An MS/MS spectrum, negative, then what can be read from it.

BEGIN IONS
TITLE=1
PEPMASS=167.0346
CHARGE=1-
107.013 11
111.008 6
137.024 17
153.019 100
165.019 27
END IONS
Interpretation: Composition C8H7O4-; not identified further.
Peaks:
- 111.008 = C5H3O3- (C3H4O lost)
- 137.024 = C7H5O3- (CH2O lost)
- 153.019 = C7H5O4- (CH2 lost)
